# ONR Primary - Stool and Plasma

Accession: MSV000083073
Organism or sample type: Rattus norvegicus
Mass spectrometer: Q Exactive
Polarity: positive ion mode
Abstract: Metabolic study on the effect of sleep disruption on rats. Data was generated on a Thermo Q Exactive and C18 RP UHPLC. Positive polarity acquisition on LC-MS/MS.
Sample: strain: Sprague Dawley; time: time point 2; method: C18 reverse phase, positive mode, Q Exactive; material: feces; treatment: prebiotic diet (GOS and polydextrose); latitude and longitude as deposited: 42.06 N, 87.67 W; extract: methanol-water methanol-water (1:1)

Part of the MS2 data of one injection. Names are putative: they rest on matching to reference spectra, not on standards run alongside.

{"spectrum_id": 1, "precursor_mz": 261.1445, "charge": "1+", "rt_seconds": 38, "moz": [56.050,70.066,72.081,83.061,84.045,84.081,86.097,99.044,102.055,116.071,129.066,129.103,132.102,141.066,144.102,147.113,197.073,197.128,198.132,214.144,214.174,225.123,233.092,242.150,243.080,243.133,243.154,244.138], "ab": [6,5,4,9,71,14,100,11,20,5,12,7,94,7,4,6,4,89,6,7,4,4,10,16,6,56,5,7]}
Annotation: Ion C11H21N2O5+, likely [M+H]+ of C11H20N2O5; structure open.
Chance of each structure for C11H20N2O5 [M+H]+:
glutamylisoleucine, CCC(C)C(NC(=O)C(N)CCC(=O)O)C(=O)O, p=0.43
Glu-Leu, CC(C)CC(NC(=O)C(N)CCC(=O)O)C(=O)O, p=0.03
gamma-Glu-Ile, CCC(C)C(NC(=O)CCC(N)C(=O)O)C(=O)O, p=0.03
other, p=0.51
Annotated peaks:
56.050 = C3H6N+
70.066 = C4H8N+
72.081 = C4H10N+
83.061 = C4H7N2+
84.045 = C4H6NO+
84.081 = C5H10N+
86.097 = C5H12N+
99.044 = C5H7O2+
102.055 = C4H8NO2+
116.071 = C5H10NO2+
129.066 = C5H9N2O2+
129.103 = C6H13N2O+
132.102 = C6H14NO2+
141.066 = C6H9N2O2+
144.102 = C7H14NO2+
147.113 = C6H15N2O2+
197.128 = C10H17N2O2+ (CH2O2 + H2O lost)
225.123 = C11H17N2O3+ (2 H2O lost)
243.133 = C11H19N2O4+ (H2O lost)

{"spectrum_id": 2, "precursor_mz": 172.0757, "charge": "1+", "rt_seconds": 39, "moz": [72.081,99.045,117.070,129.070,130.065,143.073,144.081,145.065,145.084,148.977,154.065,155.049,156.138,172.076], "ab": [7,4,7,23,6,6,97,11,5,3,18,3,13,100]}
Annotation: Composition C11H10NO+; not identified further.
Annotated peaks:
117.070 = C9H9+ (C2HNO lost)
129.070 = C10H9+ (HNCO lost)
130.065 = C9H8N+ (C2H2O lost)
144.081 = C10H10N+ (CO lost)
145.065 = C10H9O+ (HCN lost)
154.065 = C11H8N+ (H2O lost)
172.076 = C11H10NO+ precursor

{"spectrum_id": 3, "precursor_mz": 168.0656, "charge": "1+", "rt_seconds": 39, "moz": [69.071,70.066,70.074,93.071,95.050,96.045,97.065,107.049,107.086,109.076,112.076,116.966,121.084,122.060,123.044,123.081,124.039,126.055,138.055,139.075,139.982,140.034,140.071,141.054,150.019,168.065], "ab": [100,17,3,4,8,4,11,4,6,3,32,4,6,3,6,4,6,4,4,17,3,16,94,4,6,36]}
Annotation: Composition C8H10NO3+; not identified further.
Annotated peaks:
69.071 = C5H9+ (C3HNO3 lost)
70.066 = C4H8N+ (C4H2O3 lost)
95.050 = C6H7O+ (C2H3NO2 lost)
96.045 = C5H6NO+ (C3H4O2 lost)
97.065 = C6H9O+ (C2HNO2 lost)
107.049 = C7H7O+ (CH3NO2 lost)
112.076 = C6H10NO+ (C2O2 lost)
123.044 = C7H7O2+ (CH3NO lost)
124.039 = C6H6NO2+ (C2H4O lost)
126.055 = C6H8NO2+ (C2H2O lost)
140.034 = C6H6NO3+ (C2H4 lost)
140.071 = C7H10NO2+ (CO lost)
141.054 = C7H9O3+ (HCN lost)
168.065 = C8H10NO3+ precursor

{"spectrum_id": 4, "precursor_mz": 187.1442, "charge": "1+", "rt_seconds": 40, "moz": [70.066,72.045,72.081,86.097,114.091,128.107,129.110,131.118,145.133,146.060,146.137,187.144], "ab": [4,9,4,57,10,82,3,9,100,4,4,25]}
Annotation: C9H18N2O2, seen as [M+H]+. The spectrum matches N-(5-acetamidopentyl)acetamide, CC(=O)NCCCCCNC(C)=O (MSI level 2). (Carboxylic acids and derivatives).
Annotated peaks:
72.045 = C3H6NO+
72.081 = C4H10N+
86.097 = C5H12N+
114.091 = C6H12NO+ (C3H7NO lost)
128.107 = C7H14NO+ (C2H5NO lost)
131.118 = C6H15N2O+ (C3H4O lost)
145.133 = C7H17N2O+ (C2H2O lost)
187.144 = C9H19N2O2+ precursor

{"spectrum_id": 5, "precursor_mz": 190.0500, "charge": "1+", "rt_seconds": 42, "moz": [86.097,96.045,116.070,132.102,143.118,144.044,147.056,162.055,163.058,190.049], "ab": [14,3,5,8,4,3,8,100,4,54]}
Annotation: Ion C10H8NO3+, likely [M+H]+ of C10H7NO3; structure open.
Chance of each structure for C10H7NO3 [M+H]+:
Kynurenic acid, O=C(O)c1cc(=O)c2ccccc2[nH]1, p=0.30
8-hydroxy-2-quinolinecarboxylic acid, O=C(O)c1ccc2cccc(O)c2n1, p=0.09
other, p=0.61
Annotated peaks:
162.055 = C9H8NO2+ (CO lost)
190.049 = C10H8NO3+ precursor

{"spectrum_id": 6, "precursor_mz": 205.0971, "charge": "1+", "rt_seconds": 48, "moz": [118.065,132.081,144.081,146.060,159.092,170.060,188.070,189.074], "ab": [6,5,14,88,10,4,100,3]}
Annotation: [M+H]+, C11H12N2O2, NC(Cc1c[nH]c2ccccc12)C(=O)O, Tryptophan [level 2] The spectrum does not separate it from O=C(O)CNCc1c[nH]c2ccccc12. Compound class: Organoheterocyclic compounds / Indoles and derivatives.
Annotated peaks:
118.065 = C8H8N+ (C3H5NO2 lost)
132.081 = C9H10N+ (C2H3NO2 lost)
144.081 = C10H10N+ (CH3NO2 lost)
146.060 = C9H8NO+ (C2H5NO lost)
159.092 = C10H11N2+ (CH2O2 lost)
170.060 = C11H8NO+ (H2O + NH3 lost)
188.070 = C11H10NO2+ (NH3 lost)

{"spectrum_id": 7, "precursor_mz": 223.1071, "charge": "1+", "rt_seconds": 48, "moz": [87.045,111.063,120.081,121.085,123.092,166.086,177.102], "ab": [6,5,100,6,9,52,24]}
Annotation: Glycyl-phenylalanine, NCC(=O)NC(Cc1ccccc1)C(=O)O or a close isomer (C11H14N2O3, [M+H]+). Likely class: Carboxylic acids and derivatives.
Chance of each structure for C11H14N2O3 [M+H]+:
Glycyl-phenylalanine, NCC(=O)NC(Cc1ccccc1)C(=O)O, p=0.92
other, p=0.08
Annotated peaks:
87.045 = C4H7O2+
120.081 = C8H10N+
123.092 = C7H11N2+
166.086 = C9H12NO2+ (C2H3NO lost)
177.102 = C10H13N2O+ (CH2O2 lost)

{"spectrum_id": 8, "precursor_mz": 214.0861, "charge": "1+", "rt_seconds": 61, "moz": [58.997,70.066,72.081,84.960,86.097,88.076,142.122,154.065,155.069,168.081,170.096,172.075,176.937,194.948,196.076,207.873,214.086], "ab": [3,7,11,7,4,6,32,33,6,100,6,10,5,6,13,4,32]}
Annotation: Composition C13H12NO2+; not identified further.
Annotated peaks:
154.065 = C11H8N+ (C2H4O2 lost)
168.081 = C12H10N+ (CH2O2 lost)
170.096 = C12H12N+ (CO2 lost)
172.075 = C11H10NO+ (C2H2O lost)
196.076 = C13H10NO+ (H2O lost)
214.086 = C13H12NO2+ precursor

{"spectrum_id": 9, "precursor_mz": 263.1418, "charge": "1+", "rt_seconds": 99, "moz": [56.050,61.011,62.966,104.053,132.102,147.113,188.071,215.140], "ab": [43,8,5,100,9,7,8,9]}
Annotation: Ion C11H23N2O3S+, likely [M+H]+ of C11H22N2O3S; structure open. Likely class: Carboxylic acids and derivatives.
Chance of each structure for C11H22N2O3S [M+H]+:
methionylisoleucine, CCC(C)C(NC(=O)C(N)CCSC)C(=O)O, p=0.30
Met-Leu, CSCCC(N)C(=O)NC(CC(C)C)C(=O)O, p=0.17
other, p=0.53
Annotated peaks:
56.050 = C3H6N+
61.011 = C2H5S+
104.053 = C4H10NS+
132.102 = C6H14NO2+
147.113 = C6H15N2O2+
215.140 = C10H19N2O3+ (CH4S lost)

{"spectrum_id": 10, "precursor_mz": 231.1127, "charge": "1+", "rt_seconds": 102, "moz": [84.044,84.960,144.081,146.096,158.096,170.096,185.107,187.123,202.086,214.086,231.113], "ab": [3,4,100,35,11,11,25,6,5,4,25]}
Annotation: Ion C13H15N2O2+, likely [M+H]+ of C13H14N2O2; structure open.
Annotated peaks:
144.081 = C10H10N+ (C3H5NO2 lost)
146.096 = C10H12N+ (C3H3NO2 lost)
158.096 = C11H12N+ (C2H3NO2 lost)
170.096 = C12H12N+ (CH3NO2 lost)
185.107 = C12H13N2+ (CH2O2 lost)
187.123 = C12H15N2+ (CO2 lost)
202.086 = C12H12NO2+ (CH3N lost)
231.113 = C13H15N2O2+ precursor

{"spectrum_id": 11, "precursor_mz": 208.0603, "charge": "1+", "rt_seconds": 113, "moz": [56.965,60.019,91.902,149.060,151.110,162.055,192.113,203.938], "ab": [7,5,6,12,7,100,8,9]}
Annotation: Ion C10H10NO4+, likely [M+H]+ of C10H9NO4; structure open.
Annotated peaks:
149.060 = C9H9O2+ (CHNO2 lost)
162.055 = C9H8NO2+ (CH2O2 lost)

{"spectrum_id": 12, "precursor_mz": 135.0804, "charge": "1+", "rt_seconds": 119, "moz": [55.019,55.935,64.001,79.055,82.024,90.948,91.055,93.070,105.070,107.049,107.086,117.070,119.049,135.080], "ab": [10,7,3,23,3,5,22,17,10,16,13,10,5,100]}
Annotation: Composition C9H11O+; not identified further.
Chance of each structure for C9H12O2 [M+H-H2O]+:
3a-hydroxy-5,6,7,7a-tetrahydro-4H-inden-1-one, O=C1C=CC2(O)CCCCC12, p=0.05
7-hydroxy-3a,4,5,6,7,7a-hexahydroinden-1-one, O=C1C=CC2CCCC(O)C12, p=0.03
3-(cyclohexen-1-yl)prop-2-enoic acid, O=C(O)C=CC1=CCCCC1, p=0.03
other, p=0.89
Annotated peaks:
55.019 = C3H3O+ (C6H8 lost)
79.055 = C6H7+ (C3H4O lost)
91.055 = C7H7+ (C2H4O lost)
93.070 = C7H9+ (C2H2O lost)
105.070 = C8H9+ (CH2O lost)
107.049 = C7H7O+ (C2H4 lost)
107.086 = C8H11+ (CO lost)
117.070 = C9H9+ (H2O lost)
119.049 = C8H7O+ (CH4 lost)
135.080 = C9H11O+ precursor

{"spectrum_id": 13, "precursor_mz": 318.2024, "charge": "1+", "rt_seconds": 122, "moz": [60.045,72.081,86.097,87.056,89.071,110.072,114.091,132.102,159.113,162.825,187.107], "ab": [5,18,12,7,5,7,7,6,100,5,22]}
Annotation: Ion C14H28N3O5+, likely [M+H]+ of C14H27N3O5; structure open.
Chance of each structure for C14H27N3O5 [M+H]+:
Ser-Val-Leu, CC(C)CC(NC(=O)C(NC(=O)C(N)CO)C(C)C)C(=O)O, p=0.15
Ser-Val-Ile, CCC(C)C(NC(=O)C(NC(=O)C(N)CO)C(C)C)C(=O)O, p=0.12
other, p=0.73
Annotated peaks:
60.045 = C2H6NO+
72.081 = C4H10N+
86.097 = C5H12N+
87.056 = C3H7N2O+
89.071 = C3H9N2O+
110.072 = C5H8N3+
114.091 = C6H12NO+
132.102 = C6H14NO2+
159.113 = C7H15N2O2+
187.107 = C8H15N2O3+

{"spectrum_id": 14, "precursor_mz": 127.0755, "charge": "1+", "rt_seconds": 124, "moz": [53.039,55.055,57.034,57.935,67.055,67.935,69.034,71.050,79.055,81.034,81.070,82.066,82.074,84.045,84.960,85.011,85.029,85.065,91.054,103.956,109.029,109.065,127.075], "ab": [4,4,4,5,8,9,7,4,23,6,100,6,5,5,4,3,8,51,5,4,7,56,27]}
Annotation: Composition C7H11O2+; not identified further.
Annotated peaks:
53.039 = C4H5+ (C3H6O2 lost)
55.055 = C4H7+ (C3H4O2 lost)
57.034 = C3H5O+ (C4H6O lost)
67.055 = C5H7+ (C2H4O2 lost)
69.034 = C4H5O+ (C3H6O lost)
71.050 = C4H7O+ (C3H4O lost)
79.055 = C6H7+ (CH4O2 lost)
81.034 = C5H5O+ (C2H6O lost)
81.070 = C6H9+ (CH2O2 lost)
85.029 = C4H5O2+ (C3H6 lost)
85.065 = C5H9O+ (C2H2O lost)
91.054 = C7H7+ (2 H2O lost)
109.065 = C7H9O+ (H2O lost)
127.075 = C7H11O2+ precursor

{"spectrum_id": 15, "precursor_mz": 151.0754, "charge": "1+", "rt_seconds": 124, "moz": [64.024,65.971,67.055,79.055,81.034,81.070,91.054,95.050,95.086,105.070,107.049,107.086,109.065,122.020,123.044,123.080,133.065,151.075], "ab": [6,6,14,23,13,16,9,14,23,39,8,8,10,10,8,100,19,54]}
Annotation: Composition C9H11O2+; not identified further.
Chance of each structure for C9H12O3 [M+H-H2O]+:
4-(cyclopenten-1-yl)-4-oxobutanoic acid, O=C(O)CCC(=O)C1=CCCC1, p=0.12
3-(4-oxocyclohex-2-en-1-yl)propanoic acid, O=C(O)CCC1C=CC(=O)CC1, p=0.08
other, p=0.80
Annotated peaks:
67.055 = C5H7+ (C4H4O2 lost)
79.055 = C6H7+ (C3H4O2 lost)
81.034 = C5H5O+ (C4H6O lost)
81.070 = C6H9+ (C3H2O2 lost)
91.054 = C7H7+ (C2H4O2 lost)
95.050 = C6H7O+ (C3H4O lost)
95.086 = C7H11+ (C2O2 lost)
105.070 = C8H9+ (CH2O2 lost)
107.049 = C7H7O+ (C2H4O lost)
107.086 = C8H11+ (CO2 lost)
109.065 = C7H9O+ (C2H2O lost)
123.044 = C7H7O2+ (C2H4 lost)
123.080 = C8H11O+ (CO lost)
133.065 = C9H9O+ (H2O lost)
151.075 = C9H11O2+ precursor

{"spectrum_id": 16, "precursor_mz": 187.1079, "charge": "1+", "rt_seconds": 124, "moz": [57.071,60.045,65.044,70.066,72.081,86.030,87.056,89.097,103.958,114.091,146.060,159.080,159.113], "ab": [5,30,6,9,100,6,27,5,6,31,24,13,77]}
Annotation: Composition C8H15N2O3+; not identified further. Likely class: Carboxylic acids and derivatives.
Chance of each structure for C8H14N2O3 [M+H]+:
3-(hydroxymethyl)-6-propan-2-ylpiperazine-2,5-dione, CC(C)C1NC(=O)C(CO)NC1=O, p=0.33
other, p=0.67
Annotated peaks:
60.045 = C2H6NO+
70.066 = C4H8N+
72.081 = C4H10N+
87.056 = C3H7N2O+
89.097 = C5H13O+ (C3H2N2O2 lost)
114.091 = C6H12NO+ (C2H3NO2 lost)
159.113 = C7H15N2O2+ (CO lost)

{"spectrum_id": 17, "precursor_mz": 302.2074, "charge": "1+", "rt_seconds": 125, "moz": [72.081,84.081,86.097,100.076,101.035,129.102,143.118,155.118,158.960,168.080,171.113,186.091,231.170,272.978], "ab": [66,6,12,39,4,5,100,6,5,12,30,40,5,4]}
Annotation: Ion C14H28N3O4+, likely [M+H]+ of C14H27N3O4; structure open.
Chance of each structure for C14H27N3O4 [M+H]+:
Ala-Val-Ile, CCC(C)C(NC(=O)C(NC(=O)C(C)N)C(C)C)C(=O)O, p=0.17
Ala-Val-Leu, CC(C)CC(NC(=O)C(NC(=O)C(C)N)C(C)C)C(=O)O, p=0.12
other, p=0.71
Annotated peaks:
72.081 = C4H10N+
84.081 = C5H10N+
86.097 = C5H12N+
100.076 = C5H10NO+
101.035 = C3H5N2O2+
129.102 = C6H13N2O+
143.118 = C7H15N2O+
155.118 = C8H15N2O+
171.113 = C8H15N2O2+
231.170 = C11H23N2O3+ (C3H5NO lost)

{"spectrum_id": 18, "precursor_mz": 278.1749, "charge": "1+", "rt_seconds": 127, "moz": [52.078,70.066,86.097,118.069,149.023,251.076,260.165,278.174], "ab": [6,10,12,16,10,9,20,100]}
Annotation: Composition C16H24NO3+; not identified further.
Annotated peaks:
70.066 = C4H8N+
86.097 = C5H12N+
149.023 = C8H5O3+
260.165 = C16H22NO2+ (H2O lost)
278.174 = C16H24NO3+ precursor

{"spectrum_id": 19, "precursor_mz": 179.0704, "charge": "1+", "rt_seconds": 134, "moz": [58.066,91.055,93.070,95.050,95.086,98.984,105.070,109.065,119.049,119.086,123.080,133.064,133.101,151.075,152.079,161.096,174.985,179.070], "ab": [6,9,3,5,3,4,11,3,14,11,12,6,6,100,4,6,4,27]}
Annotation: Composition C10H11O3+; not identified further.
Annotated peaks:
91.055 = C7H7+ (C3H4O3 lost)
95.050 = C6H7O+ (C4H4O2 lost)
105.070 = C8H9+ (C2H2O3 lost)
119.049 = C8H7O+ (C2H4O2 lost)
123.080 = C8H11O+ (C2O2 lost)
133.064 = C9H9O+ (CH2O2 lost)
151.075 = C9H11O2+ (CO lost)
179.070 = C10H11O3+ precursor

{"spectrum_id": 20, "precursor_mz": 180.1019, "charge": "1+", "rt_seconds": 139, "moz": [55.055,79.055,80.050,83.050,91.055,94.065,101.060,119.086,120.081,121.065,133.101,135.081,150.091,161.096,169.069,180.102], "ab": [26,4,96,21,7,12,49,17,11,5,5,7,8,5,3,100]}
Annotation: Composition C10H14NO2+; not identified further.
Chance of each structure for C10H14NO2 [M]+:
carboxybutylpyridinium, O=C(O)CCCC[n+]1ccccc1, p=0.29
other, p=0.71
Annotated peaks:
55.055 = C4H7+
79.055 = C6H7+
80.050 = C5H6N+
83.050 = C5H7O+ (C5H7NO lost)
91.055 = C7H7+ (C3H7NO2 lost)
94.065 = C6H8N+ (C4H6O2 lost)
101.060 = C5H9O2+ (C5H5N lost)
119.086 = C9H11+ (CH3NO2 lost)
120.081 = C8H10N+ (C2H4O2 lost)
121.065 = C8H9O+ (C2H5NO lost)
135.081 = C9H11O+ (CH3NO lost)
150.091 = C9H12NO+ (CH2O lost)
180.102 = C10H14NO2+ precursor

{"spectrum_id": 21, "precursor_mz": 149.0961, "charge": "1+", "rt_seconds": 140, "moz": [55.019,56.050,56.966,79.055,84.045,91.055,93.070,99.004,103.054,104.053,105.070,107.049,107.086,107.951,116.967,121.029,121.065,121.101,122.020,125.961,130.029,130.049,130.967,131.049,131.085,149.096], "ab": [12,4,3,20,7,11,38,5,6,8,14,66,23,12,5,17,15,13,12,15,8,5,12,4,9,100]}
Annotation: Composition C10H13O+; not identified further.
Annotated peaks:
55.019 = C3H3O+ (C7H10 lost)
79.055 = C6H7+ (C4H6O lost)
91.055 = C7H7+ (C3H6O lost)
93.070 = C7H9+ (C3H4O lost)
103.054 = C8H7+ (C2H6O lost)
105.070 = C8H9+ (C2H4O lost)
107.049 = C7H7O+ (C3H6 lost)
107.086 = C8H11+ (C2H2O lost)
121.065 = C8H9O+ (C2H4 lost)
121.101 = C9H13+ (CO lost)
131.085 = C10H11+ (H2O lost)
149.096 = C10H13O+ precursor

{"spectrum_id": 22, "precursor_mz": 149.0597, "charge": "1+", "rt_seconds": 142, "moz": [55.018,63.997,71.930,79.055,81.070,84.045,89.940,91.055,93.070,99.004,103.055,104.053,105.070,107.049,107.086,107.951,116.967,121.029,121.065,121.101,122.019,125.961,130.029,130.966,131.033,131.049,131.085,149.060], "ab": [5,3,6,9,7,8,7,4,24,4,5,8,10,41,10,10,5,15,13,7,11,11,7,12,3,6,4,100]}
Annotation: Composition C9H9O2+; not identified further.
Annotated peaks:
55.018 = C3H3O+ (C6H6O lost)
79.055 = C6H7+ (C3H2O2 lost)
91.055 = C7H7+ (C2H2O2 lost)
93.070 = C7H9+ (C2O2 lost)
103.055 = C8H7+ (CH2O2 lost)
105.070 = C8H9+ (CO2 lost)
107.049 = C7H7O+ (C2H2O lost)
121.029 = C7H5O2+ (C2H4 lost)
121.065 = C8H9O+ (CO lost)
131.049 = C9H7O+ (H2O lost)
149.060 = C9H9O2+ precursor
